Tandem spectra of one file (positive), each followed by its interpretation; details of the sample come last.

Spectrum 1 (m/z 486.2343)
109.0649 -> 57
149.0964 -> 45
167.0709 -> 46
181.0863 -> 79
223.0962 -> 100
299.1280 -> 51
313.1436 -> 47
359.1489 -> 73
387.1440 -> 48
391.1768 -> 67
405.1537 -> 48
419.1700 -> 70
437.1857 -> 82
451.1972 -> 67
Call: The ion is C23H36NO10+. Retention time: 468 s.
Assigned peaks: 451.1972: C23H31O9+ (loss of H2O + NH3) | 419.1700: C22H27O8+ (loss of CH9NO2) | 405.1537: C21H25O8+ (loss of C2H11NO2) | 387.1440: C21H23O7+ (loss of C2H13NO3) | 359.1489: C20H23O6+ (loss of C3H13NO4) | 223.0962: C12H15O4+ | 181.0863: C10H13O3+ | 167.0709: C9H11O3+ | 149.0964: C10H13O+ | 109.0649: C7H9O+

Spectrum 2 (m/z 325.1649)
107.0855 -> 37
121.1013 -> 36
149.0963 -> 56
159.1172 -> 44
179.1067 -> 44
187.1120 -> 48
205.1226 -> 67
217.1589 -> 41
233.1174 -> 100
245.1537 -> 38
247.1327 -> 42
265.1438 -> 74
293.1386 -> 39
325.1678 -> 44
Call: C17H25O6+; most likely C17H24O6 as [M+H]+. No structure assigned. Retention time: 472 s.
Assigned peaks: 325.1678: C17H25O6+ (precursor) | 293.1386: C16H21O5+ (loss of CH4O) | 265.1438: C15H21O4+ (loss of C2H4O2) | 247.1327: C15H19O3+ (loss of C2H6O3) | 245.1537: C16H21O2+ (loss of CH4O4) | 233.1174: C14H17O3+ (loss of C3H8O3) | 217.1589: C15H21O+ (loss of C2H4O5) | 205.1226: C13H17O2+ (loss of C4H8O4) | 187.1120: C13H15O+ (loss of C4H10O5) | 179.1067: C11H15O2+ (loss of C6H10O4) | 159.1172: C12H15+ (loss of C5H10O6) | 149.0963: C10H13O+ (loss of C7H12O5) | 121.1013: C9H13+ | 107.0855: C8H11+

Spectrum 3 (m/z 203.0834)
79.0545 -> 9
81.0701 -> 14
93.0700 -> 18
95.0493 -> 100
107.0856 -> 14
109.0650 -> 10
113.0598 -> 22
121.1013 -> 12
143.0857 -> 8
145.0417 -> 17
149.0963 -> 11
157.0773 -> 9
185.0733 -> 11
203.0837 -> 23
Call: The ion is C10H16ClO2+. Retention time: 479 s.
Assigned peaks: 203.0837: C10H16ClO2+ (precursor) | 185.0733: C10H14ClO+ (loss of H2O) | 157.0773: C9H14Cl+ (loss of CH2O2) | 149.0963: C10H13O+ (loss of H3ClO) | 145.0417: C7H10ClO+ (loss of C3H6O) | 121.1013: C9H13+ (loss of CH3ClO2) | 113.0598: C6H9O2+ (loss of C4H7Cl) | 109.0650: C7H9O+ (loss of C3H7ClO) | 107.0856: C8H11+ (loss of C2H5ClO2) | 95.0493: C6H7O+ (loss of C4H9ClO) | 93.0700: C7H9+ (loss of C3H7ClO2) | 81.0701: C6H9+ (loss of C4H7ClO2) | 79.0545: C6H7+ (loss of C4H9ClO2)

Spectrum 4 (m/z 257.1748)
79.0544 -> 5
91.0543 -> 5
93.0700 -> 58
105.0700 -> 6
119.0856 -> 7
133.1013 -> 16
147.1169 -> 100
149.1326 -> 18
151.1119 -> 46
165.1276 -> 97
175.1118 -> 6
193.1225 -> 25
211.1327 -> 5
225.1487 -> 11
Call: C14H25O4+; most likely C14H24O4 as [M+H]+. No structure assigned. Retention time: 484 s.
Assigned peaks: 225.1487: C13H21O3+ (loss of CH4O) | 211.1327: C12H19O3+ (loss of C2H6O) | 193.1225: C12H17O2+ (loss of C2H8O2) | 175.1118: C12H15O+ (loss of C2H10O3) | 165.1276: C11H17O+ (loss of C3H8O3) | 151.1119: C10H15O+ (loss of C4H10O3) | 149.1326: C11H17+ (loss of C3H8O4) | 147.1169: C11H15+ (loss of C3H10O4) | 133.1013: C10H13+ (loss of C4H12O4) | 119.0856: C9H11+ (loss of C5H14O4) | 105.0700: C8H9+ (loss of C6H16O4) | 93.0700: C7H9+ (loss of C7H16O4) | 91.0543: C7H7+ (loss of C7H18O4) | 79.0544: C6H7+ (loss of C8H18O4)

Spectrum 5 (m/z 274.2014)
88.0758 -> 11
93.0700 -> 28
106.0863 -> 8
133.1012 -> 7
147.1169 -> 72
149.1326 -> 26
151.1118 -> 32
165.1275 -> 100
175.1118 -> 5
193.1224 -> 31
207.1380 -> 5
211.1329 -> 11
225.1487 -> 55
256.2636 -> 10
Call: C14H28NO4+; most likely C14H24O4 as [M+NH4]+. No structure assigned. Retention time: 485 s.
Assigned peaks: 225.1487: C13H21O3+ (loss of CH7NO) | 211.1329: C12H19O3+ (loss of C2H9NO) | 207.1380: C13H19O2+ (loss of CH9NO2) | 193.1224: C12H17O2+ (loss of C2H11NO2) | 175.1118: C12H15O+ (loss of C2H13NO3) | 165.1275: C11H17O+ (loss of C3H11NO3) | 149.1326: C11H17+ (loss of C3H11NO4) | 147.1169: C11H15+ (loss of C3H13NO4) | 133.1012: C10H13+ (loss of C4H15NO4) | 93.0700: C7H9+ (loss of C7H19NO4)

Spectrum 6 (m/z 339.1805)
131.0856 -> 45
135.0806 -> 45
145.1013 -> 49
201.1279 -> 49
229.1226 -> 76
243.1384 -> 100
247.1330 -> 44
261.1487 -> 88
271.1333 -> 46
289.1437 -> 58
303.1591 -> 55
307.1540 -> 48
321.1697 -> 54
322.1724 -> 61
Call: C18H27O6+; most likely C18H26O6 as [M+H]+. No structure assigned. Retention time: 485 s.
Assigned peaks: 321.1697: C18H25O5+ (loss of H2O) | 307.1540: C17H23O5+ (loss of CH4O) | 303.1591: C18H23O4+ (loss of 2 H2O) | 289.1437: C17H21O4+ (loss of CH6O2) | 271.1333: C17H19O3+ (loss of CH8O3) | 261.1487: C16H21O3+ (loss of C2H6O3) | 247.1330: C15H19O3+ (loss of C3H8O3) | 243.1384: C16H19O2+ (loss of C2H8O4) | 229.1226: C15H17O2+ (loss of C3H10O4) | 201.1279: C14H17O+ (loss of C4H10O5) | 145.1013: C11H13+ (loss of C7H14O6) | 135.0806: C9H11O+ | 131.0856: C10H11+

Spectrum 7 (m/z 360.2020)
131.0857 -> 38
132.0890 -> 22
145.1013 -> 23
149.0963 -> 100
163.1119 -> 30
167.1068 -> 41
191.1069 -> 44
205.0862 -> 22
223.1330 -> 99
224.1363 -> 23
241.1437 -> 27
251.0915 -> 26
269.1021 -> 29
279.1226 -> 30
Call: C17H30NO7+; most likely C17H26O7 as [M+NH4]+. No structure assigned. Retention time: 487 s.
Assigned peaks: 279.1226: C15H19O5+ (loss of C2H11NO2) | 241.1437: C13H21O4+ (loss of C4H9NO3) | 223.1330: C13H19O3+ (loss of C4H11NO4) | 191.1069: C12H15O2+ (loss of C5H15NO5) | 167.1068: C10H15O2+ (loss of C7H15NO5) | 163.1119: C11H15O+ (loss of C6H15NO6) | 149.0963: C10H13O+ | 145.1013: C11H13+ | 131.0857: C10H11+

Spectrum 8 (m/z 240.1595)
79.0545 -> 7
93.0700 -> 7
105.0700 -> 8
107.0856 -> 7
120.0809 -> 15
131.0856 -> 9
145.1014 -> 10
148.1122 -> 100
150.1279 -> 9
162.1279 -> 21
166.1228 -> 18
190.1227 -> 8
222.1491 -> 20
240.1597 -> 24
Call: The ion is C13H22NO3+. Retention time: 495 s.
Assigned peaks: 240.1597: C13H22NO3+ (precursor) | 222.1491: C13H20NO2+ (loss of H2O) | 190.1227: C12H16NO+ (loss of CH6O2) | 166.1228: C10H16NO+ (loss of C3H6O2) | 162.1279: C11H16N+ (loss of C2H6O3) | 150.1279: C10H16N+ (loss of C3H6O3) | 148.1122: C10H14N+ (loss of C3H8O3) | 145.1014: C11H13+ (loss of C2H9NO3) | 131.0856: C10H11+ (loss of C3H11NO3) | 120.0809: C8H10N+ (loss of C5H12O3) | 107.0856: C8H11+ (loss of C5H11NO3) | 105.0700: C8H9+ (loss of C5H13NO3) | 93.0700: C7H9+ (loss of C6H13NO3) | 79.0545: C6H7+ (loss of C7H15NO3)

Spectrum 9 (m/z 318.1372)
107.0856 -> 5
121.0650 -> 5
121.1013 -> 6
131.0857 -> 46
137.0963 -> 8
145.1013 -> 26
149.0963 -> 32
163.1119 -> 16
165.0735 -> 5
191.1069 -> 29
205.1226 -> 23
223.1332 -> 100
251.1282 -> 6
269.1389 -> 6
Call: Best ion formula, uncertain: C14H24NO5S+. Retention time: 497 s.
Assigned peaks: 269.1389: C14H21O5+ (loss of H3NS) | 251.1282: C14H19O4+ (loss of H5NOS) | 223.1332: C13H19O3+ (loss of CH5NO2S) | 205.1226: C13H17O2+ (loss of CH7NO3S) | 191.1069: C12H15O2+ (loss of C2H9NO3S) | 165.0735: C10H13S+ (loss of C4H11NO5) | 163.1119: C11H15O+ (loss of C3H9NO4S) | 149.0963: C10H13O+ (loss of C4H11NO4S) | 145.1013: C11H13+ (loss of C3H11NO5S) | 137.0963: C9H13O+ (loss of C5H11NO4S) | 131.0857: C10H11+ (loss of C4H13NO5S) | 121.1013: C9H13+ (loss of C5H11NO5S) | 121.0650: C8H9O+ (loss of C6H15NO4S) | 107.0856: C8H11+

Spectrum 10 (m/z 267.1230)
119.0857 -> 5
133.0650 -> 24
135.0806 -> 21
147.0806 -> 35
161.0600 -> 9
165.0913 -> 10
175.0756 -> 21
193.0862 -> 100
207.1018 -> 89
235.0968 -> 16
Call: The ion is C14H19O5+. Retention time: 500 s.
Assigned peaks: 235.0968: C13H15O4+ (loss of CH4O) | 207.1018: C12H15O3+ (loss of C2H4O2) | 193.0862: C11H13O3+ (loss of C3H6O2) | 175.0756: C11H11O2+ (loss of C3H8O3) | 165.0913: C10H13O2+ (loss of C4H6O3) | 161.0600: C10H9O2+ (loss of C4H10O3) | 147.0806: C10H11O+ (loss of C4H8O4) | 135.0806: C9H11O+ (loss of C5H8O4) | 133.0650: C9H9O+ (loss of C5H10O4) | 119.0857: C9H11+ (loss of C5H8O5)

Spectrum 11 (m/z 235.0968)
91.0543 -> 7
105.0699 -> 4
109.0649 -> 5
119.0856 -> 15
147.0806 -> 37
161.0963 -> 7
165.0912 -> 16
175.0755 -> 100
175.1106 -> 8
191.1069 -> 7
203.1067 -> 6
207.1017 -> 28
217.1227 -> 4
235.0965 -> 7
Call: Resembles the [M+H]+ spectrum of 5-Methylmellein (Cc1ccc(O)c2c1CC(C)OC2=O, m/z 193.0859); the precursor differs by +C2H2O. 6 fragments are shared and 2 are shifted. Ion C13H15O4+, neutral C13H14O4. The formula is firmer than the structure. Retention time: 507 s.
Assigned peaks: 235.0965: C13H15O4+ (precursor) | 207.1017: C12H15O3+ (loss of CO) | 175.0755: C11H11O2+ (loss of C2H4O2) | 165.0912: C10H13O2+ (loss of C3H2O2) | 161.0963: C11H13O+ (loss of C2H2O3) | 147.0806: C10H11O+ (loss of C3H4O3) | 119.0856: C9H11+ (loss of C4H4O4) | 91.0543: C7H7+ (loss of C6H8O4)

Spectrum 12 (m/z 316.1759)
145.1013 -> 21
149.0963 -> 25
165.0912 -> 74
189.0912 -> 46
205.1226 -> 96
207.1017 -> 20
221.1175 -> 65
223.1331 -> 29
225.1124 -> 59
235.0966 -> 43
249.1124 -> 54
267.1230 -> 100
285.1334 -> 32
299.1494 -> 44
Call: C15H26NO6+; most likely C15H22O6 as [M+NH4]+. No structure assigned. Retention time: 510 s.
Assigned peaks: 299.1494: C15H23O6+ (loss of NH3) | 285.1334: C14H21O6+ (loss of CH5N) | 267.1230: C14H19O5+ (loss of CH7NO) | 249.1124: C14H17O4+ (loss of CH9NO2) | 235.0966: C13H15O4+ (loss of C2H11NO2) | 225.1124: C12H17O4+ (loss of C3H9NO2) | 223.1331: C13H19O3+ (loss of C2H7NO3) | 221.1175: C13H17O3+ (loss of C2H9NO3) | 207.1017: C12H15O3+ (loss of C3H11NO3) | 205.1226: C13H17O2+ (loss of C2H9NO4) | 189.0912: C12H13O2+ (loss of C3H13NO4) | 165.0912: C10H13O2+ (loss of C5H13NO4) | 149.0963: C10H13O+ (loss of C5H13NO5) | 145.1013: C11H13+ (loss of C4H13NO6)

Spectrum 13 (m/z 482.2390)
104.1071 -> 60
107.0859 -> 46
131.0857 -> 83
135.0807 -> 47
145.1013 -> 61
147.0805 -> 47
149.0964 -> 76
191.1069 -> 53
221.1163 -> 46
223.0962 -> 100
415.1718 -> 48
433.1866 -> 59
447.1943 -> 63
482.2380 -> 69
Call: The ion is C24H36NO9+. Retention time: 510 s.
Assigned peaks: 482.2380: C24H36NO9+ (precursor) | 433.1866: C23H29O8+ (loss of CH7NO) | 223.0962: C12H15O4+ | 191.1069: C12H15O2+ | 149.0964: C10H13O+ | 147.0805: C10H11O+ | 145.1013: C11H13+ | 135.0807: C9H11O+ | 131.0857: C10H11+ | 107.0859: C8H11+

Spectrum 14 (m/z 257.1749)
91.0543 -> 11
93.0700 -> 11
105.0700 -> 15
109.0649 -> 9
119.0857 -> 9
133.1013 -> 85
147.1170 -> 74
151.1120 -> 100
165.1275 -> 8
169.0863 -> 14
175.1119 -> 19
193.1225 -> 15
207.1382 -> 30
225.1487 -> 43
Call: C14H25O4+; most likely C14H24O4 as [M+H]+. No structure assigned. Likely class: Fatty Acyls. Retention time: 511 s.
Assigned peaks: 225.1487: C13H21O3+ (loss of CH4O) | 207.1382: C13H19O2+ (loss of CH6O2) | 193.1225: C12H17O2+ (loss of C2H8O2) | 175.1119: C12H15O+ (loss of C2H10O3) | 169.0863: C9H13O3+ (loss of C5H12O) | 165.1275: C11H17O+ (loss of C3H8O3) | 151.1120: C10H15O+ (loss of C4H10O3) | 147.1170: C11H15+ (loss of C3H10O4) | 133.1013: C10H13+ (loss of C4H12O4) | 119.0857: C9H11+ (loss of C5H14O4) | 109.0649: C7H9O+ (loss of C7H16O3) | 105.0700: C8H9+ (loss of C6H16O4) | 93.0700: C7H9+ (loss of C7H16O4) | 91.0543: C7H7+ (loss of C7H18O4)

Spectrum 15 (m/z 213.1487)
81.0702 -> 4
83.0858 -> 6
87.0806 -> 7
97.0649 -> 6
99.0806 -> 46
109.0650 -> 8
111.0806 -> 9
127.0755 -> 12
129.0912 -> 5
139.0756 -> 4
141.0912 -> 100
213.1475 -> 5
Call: The ion is C12H21O3+. Retention time: 513 s.
Assigned peaks: 213.1475: C12H21O3+ (precursor) | 141.0912: C8H13O2+ (loss of C4H8O) | 139.0756: C8H11O2+ (loss of C4H10O) | 129.0912: C7H13O2+ (loss of C5H8O) | 127.0755: C7H11O2+ (loss of C5H10O) | 111.0806: C7H11O+ (loss of C5H10O2) | 109.0650: C7H9O+ (loss of C5H12O2) | 99.0806: C6H11O+ (loss of C6H10O2) | 97.0649: C6H9O+ (loss of C6H12O2) | 87.0806: C5H11O+ (loss of C7H10O2) | 83.0858: C6H11+ (loss of C6H10O3) | 81.0702: C6H9+ (loss of C6H12O3)

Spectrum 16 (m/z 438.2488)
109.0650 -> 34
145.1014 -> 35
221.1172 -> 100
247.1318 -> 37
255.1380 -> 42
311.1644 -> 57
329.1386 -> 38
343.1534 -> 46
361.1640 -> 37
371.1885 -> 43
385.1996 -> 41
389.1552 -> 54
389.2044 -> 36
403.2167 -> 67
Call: C23H36NO7+; most likely C23H32O7 as [M+NH4]+. No structure assigned. Retention time: 521 s.
Assigned peaks: 361.1640: C20H25O6+ (loss of C3H11NO) | 343.1534: C20H23O5+ (loss of C3H13NO2) | 311.1644: C20H23O3+ (loss of C3H13NO4) | 221.1172: C13H17O3+ | 145.1014: C11H13+ | 109.0650: C7H9O+

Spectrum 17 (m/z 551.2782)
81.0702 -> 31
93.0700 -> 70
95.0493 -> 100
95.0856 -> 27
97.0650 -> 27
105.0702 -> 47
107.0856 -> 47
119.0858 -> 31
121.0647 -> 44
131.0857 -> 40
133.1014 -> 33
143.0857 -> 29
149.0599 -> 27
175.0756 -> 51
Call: C28H43N2O7S+ fits the precursor and fragments; [M+NH4]+ of C28H39NO7S. Structure not assigned. Retention time: 521 s.
Assigned peaks: 175.0756: C11H11O2+ | 149.0599: C9H9O2+ | 143.0857: C11H11+ | 133.1014: C10H13+ | 131.0857: C10H11+ | 121.0647: C8H9O+ | 119.0858: C9H11+ | 107.0856: C8H11+ | 105.0702: C8H9+ | 97.0650: C6H9O+ | 95.0856: C7H11+ | 95.0493: C6H7O+ | 93.0700: C7H9+ | 81.0702: C6H9+

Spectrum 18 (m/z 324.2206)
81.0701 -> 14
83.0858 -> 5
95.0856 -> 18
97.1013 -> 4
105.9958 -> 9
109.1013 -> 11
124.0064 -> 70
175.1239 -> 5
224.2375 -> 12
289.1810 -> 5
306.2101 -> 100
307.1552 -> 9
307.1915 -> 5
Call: C15H34NO4S+; most likely C15H33NO4S as [M+H]+. No structure assigned. Likely class: Organic sulfonic acids and derivatives. Retention time: 522 s.
Assigned peaks: 306.2101: C15H32NO3S+ (loss of H2O) | 224.2375: C15H30N+ (loss of H4O4S) | 124.0064: C2H6NO3S+ | 109.1013: C8H13+ | 105.9958: C2H4NO2S+ | 97.1013: C7H13+ | 95.0856: C7H11+ | 83.0858: C6H11+ | 81.0701: C6H9+
Structure candidates for C15H33NO4S [M+H]+, most likely first: CCCCCCCCCCCCC(O)C(N)CS(=O)(=O)O (in silico): 0.13 | CC(C)CCCCCCCCCC(O)C(N)CS(=O)(=O)O (in silico): 0.03 | something else: 0.84

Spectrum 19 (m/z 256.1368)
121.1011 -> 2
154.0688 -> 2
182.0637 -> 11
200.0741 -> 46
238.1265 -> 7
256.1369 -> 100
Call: The ion is C13H22NO2S+. Retention time: 525 s.
Assigned peaks: 256.1369: C13H22NO2S+ (precursor) | 238.1265: C13H20NOS+ (loss of H2O) | 200.0741: C9H14NO2S+ (loss of C4H8) | 182.0637: C9H12NOS+ (loss of C4H10O) | 154.0688: C8H12NS+ (loss of C5H10O2) | 121.1011: C9H13+ (loss of C4H9NO2S)

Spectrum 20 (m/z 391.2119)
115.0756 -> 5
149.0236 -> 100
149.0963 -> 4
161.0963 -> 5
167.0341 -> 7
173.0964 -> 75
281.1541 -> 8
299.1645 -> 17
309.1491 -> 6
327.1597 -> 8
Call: The ion is C22H31O6+. Retention time: 526 s.
Assigned peaks: 327.1597: C20H23O4+ (loss of C2H8O2) | 309.1491: C20H21O3+ (loss of C2H10O3) | 299.1645: C19H23O3+ (loss of C3H8O3) | 281.1541: C19H21O2+ (loss of C3H10O4) | 173.0964: C12H13O+ | 167.0341: C8H7O4+ | 161.0963: C11H13O+ | 149.0963: C10H13O+ | 149.0236: C8H5O3+ | 115.0756: C6H11O2+

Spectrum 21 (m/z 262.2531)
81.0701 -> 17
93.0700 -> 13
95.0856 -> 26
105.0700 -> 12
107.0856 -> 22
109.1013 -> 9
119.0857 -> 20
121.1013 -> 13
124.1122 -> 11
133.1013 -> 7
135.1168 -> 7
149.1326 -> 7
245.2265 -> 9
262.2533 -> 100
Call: The ion is C18H32N+. Retention time: 530 s.
Assigned peaks: 262.2533: C18H32N+ (precursor) | 245.2265: C18H29+ (loss of NH3) | 149.1326: C11H17+ (loss of C7H15N) | 135.1168: C10H15+ (loss of C8H17N) | 133.1013: C10H13+ (loss of C8H19N) | 124.1122: C8H14N+ (loss of C10H18) | 121.1013: C9H13+ (loss of C9H19N) | 119.0857: C9H11+ (loss of C9H21N) | 109.1013: C8H13+ (loss of C10H19N) | 107.0856: C8H11+ (loss of C10H21N) | 105.0700: C8H9+ (loss of C10H23N) | 95.0856: C7H11+ (loss of C11H21N) | 93.0700: C7H9+ (loss of C11H23N) | 81.0701: C6H9+ (loss of C12H23N)

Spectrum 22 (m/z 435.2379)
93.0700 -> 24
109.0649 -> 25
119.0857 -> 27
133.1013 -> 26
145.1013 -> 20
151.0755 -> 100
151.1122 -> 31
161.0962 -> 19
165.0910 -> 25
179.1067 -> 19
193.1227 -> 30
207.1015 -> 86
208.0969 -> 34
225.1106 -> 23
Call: The ion is C24H35O7+. Retention time: 535 s.
Assigned peaks: 207.1015: C12H15O3+ | 193.1227: C12H17O2+ | 179.1067: C11H15O2+ | 165.0910: C10H13O2+ | 161.0962: C11H13O+ | 151.1122: C10H15O+ | 151.0755: C9H11O2+ | 145.1013: C11H13+ | 133.1013: C10H13+ | 119.0857: C9H11+ | 109.0649: C7H9O+ | 93.0700: C7H9+

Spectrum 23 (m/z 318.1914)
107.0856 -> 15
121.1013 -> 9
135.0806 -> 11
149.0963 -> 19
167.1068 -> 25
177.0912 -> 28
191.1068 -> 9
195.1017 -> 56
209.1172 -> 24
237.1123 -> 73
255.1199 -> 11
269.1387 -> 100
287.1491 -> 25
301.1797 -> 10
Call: C15H28NO6+; most likely C15H24O6 as [M+NH4]+. No structure assigned. Retention time: 540 s.
Assigned peaks: 287.1491: C14H23O6+ (loss of CH5N) | 269.1387: C14H21O5+ (loss of CH7NO) | 237.1123: C13H17O4+ (loss of C2H11NO2) | 209.1172: C12H17O3+ (loss of C3H11NO3) | 191.1068: C12H15O2+ (loss of C3H13NO4) | 167.1068: C10H15O2+ (loss of C5H13NO4) | 149.0963: C10H13O+ (loss of C5H15NO5) | 135.0806: C9H11O+ (loss of C6H17NO5) | 121.1013: C9H13+ (loss of C6H15NO6) | 107.0856: C8H11+

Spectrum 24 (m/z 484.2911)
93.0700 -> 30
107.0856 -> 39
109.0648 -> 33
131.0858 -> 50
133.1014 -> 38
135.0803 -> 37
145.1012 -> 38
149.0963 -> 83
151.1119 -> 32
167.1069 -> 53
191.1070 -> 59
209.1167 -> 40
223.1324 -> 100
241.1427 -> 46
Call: C25H42NO8+; most likely C25H38O8 as [M+NH4]+. No structure assigned. Retention time: 541 s.
Assigned peaks: 241.1427: C13H21O4+ | 223.1324: C13H19O3+ | 209.1167: C12H17O3+ | 191.1070: C12H15O2+ | 167.1069: C10H15O2+ | 151.1119: C10H15O+ | 149.0963: C10H13O+ | 145.1012: C11H13+ | 135.0803: C9H11O+ | 133.1014: C10H13+ | 131.0858: C10H11+ | 109.0648: C7H9O+ | 107.0856: C8H11+ | 93.0700: C7H9+

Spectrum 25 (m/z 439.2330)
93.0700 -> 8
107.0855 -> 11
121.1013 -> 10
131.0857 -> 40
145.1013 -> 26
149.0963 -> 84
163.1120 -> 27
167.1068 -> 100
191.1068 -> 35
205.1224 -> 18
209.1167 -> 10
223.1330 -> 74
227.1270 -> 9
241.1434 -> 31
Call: The ion is C23H35O8+. Retention time: 544 s.
Assigned peaks: 241.1434: C13H21O4+ (loss of C10H14O4) | 223.1330: C13H19O3+ | 209.1167: C12H17O3+ | 205.1224: C13H17O2+ | 191.1068: C12H15O2+ | 167.1068: C10H15O2+ | 163.1120: C11H15O+ | 149.0963: C10H13O+ | 145.1013: C11H13+ | 131.0857: C10H11+ | 121.1013: C9H13+ | 107.0855: C8H11+ | 93.0700: C7H9+

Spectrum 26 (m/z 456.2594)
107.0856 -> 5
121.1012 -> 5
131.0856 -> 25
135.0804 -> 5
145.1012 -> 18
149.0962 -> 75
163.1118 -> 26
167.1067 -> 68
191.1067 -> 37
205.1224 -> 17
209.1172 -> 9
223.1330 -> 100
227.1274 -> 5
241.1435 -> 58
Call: C23H38NO8+; most likely C23H34O8 as [M+NH4]+. No structure assigned. Retention time: 545 s.
Assigned peaks: 241.1435: C13H21O4+ | 227.1274: C12H19O4+ | 223.1330: C13H19O3+ | 209.1172: C12H17O3+ | 205.1224: C13H17O2+ | 191.1067: C12H15O2+ | 167.1067: C10H15O2+ | 163.1118: C11H15O+ | 149.0962: C10H13O+ | 145.1012: C11H13+ | 135.0804: C9H11O+ | 131.0856: C10H11+ | 121.1012: C9H13+ | 107.0856: C8H11+

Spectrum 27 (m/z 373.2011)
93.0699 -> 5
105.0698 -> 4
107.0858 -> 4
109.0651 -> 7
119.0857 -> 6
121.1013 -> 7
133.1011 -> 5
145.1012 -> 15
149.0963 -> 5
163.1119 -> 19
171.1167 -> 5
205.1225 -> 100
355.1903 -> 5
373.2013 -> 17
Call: The ion is C22H29O5+. Retention time: 546 s.
Assigned peaks: 373.2013: C22H29O5+ (precursor) | 355.1903: C22H27O4+ (loss of H2O) | 205.1225: C13H17O2+ (loss of C9H12O3) | 171.1167: C13H15+ | 163.1119: C11H15O+ | 149.0963: C10H13O+ | 145.1012: C11H13+ | 133.1011: C10H13+ | 121.1013: C9H13+ | 119.0857: C9H11+ | 109.0651: C7H9O+ | 107.0858: C8H11+ | 105.0698: C8H9+ | 93.0699: C7H9+

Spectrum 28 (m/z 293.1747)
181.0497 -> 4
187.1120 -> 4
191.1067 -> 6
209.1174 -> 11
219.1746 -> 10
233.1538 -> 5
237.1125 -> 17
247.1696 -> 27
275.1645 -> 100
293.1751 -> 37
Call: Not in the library, but it fragments like Terrecyclic Acid (C=C1C(=O)CC2C3CCC(C(=O)O)C12CC3(C)C) offset by +44.0262 = +C2H4O. 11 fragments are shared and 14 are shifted. That gives C17H24O4 ([M+H]+). The formula is firmer than the structure. Retention time: 550 s.
Assigned peaks: 293.1751: C17H25O4+ (precursor) | 275.1645: C17H23O3+ (loss of H2O) | 247.1696: C16H23O2+ (loss of CH2O2) | 237.1125: C13H17O4+ (loss of C4H8) | 233.1538: C15H21O2+ (loss of C2H4O2) | 219.1746: C15H23O+ (loss of C2H2O3) | 209.1174: C12H17O3+ (loss of C5H8O) | 191.1067: C12H15O2+ (loss of C5H10O2) | 187.1120: C13H15O+ (loss of C4H10O3)

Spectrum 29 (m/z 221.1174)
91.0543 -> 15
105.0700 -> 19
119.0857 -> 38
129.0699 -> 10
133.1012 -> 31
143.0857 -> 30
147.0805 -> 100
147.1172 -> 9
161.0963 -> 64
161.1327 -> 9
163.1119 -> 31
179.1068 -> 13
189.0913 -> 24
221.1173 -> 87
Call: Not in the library, but it fragments like Methyl jasmonate (CCC=CCC1C(=O)CCC1CC(=O)OC) offset by -4.0313 = -H4. 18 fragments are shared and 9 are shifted. Ion C13H17O3+, neutral C13H16O3. The scaffold is a hypothesis. Retention time: 554 s.
Assigned peaks: 221.1173: C13H17O3+ (precursor) | 189.0913: C12H13O2+ (loss of CH4O) | 161.0963: C11H13O+ (loss of C2H4O2) | 147.1172: C11H15+ (loss of C2H2O3) | 147.0805: C10H11O+ (loss of C3H6O2) | 143.0857: C11H11+ (loss of C2H6O3) | 133.1012: C10H13+ (loss of C3H4O3) | 129.0699: C10H9+ (loss of C3H8O3) | 119.0857: C9H11+ (loss of C4H6O3) | 105.0700: C8H9+ (loss of C5H8O3) | 91.0543: C7H7+ (loss of C6H10O3)

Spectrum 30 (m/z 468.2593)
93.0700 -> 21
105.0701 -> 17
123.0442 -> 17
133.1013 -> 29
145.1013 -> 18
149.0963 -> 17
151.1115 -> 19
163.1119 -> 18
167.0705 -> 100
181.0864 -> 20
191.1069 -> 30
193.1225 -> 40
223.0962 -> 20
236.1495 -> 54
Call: The ion is C24H38NO8+. Retention time: 555 s.
Assigned peaks: 236.1495: C10H22NO5+ | 223.0962: C12H15O4+ | 193.1225: C12H17O2+ | 191.1069: C12H15O2+ | 181.0864: C10H13O3+ | 167.0705: C9H11O3+ | 163.1119: C11H15O+ | 151.1115: C10H15O+ | 149.0963: C10H13O+ | 145.1013: C11H13+ | 133.1013: C10H13+ | 123.0442: C7H7O2+ | 105.0701: C8H9+ | 93.0700: C7H9+

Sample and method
Source given for the study: Ocean Environmental Samples
Instrument: Q Exactive
Run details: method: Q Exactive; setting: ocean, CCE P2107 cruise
Data set: 220420 CCEP2107JA EnvMetabOrbi
Repository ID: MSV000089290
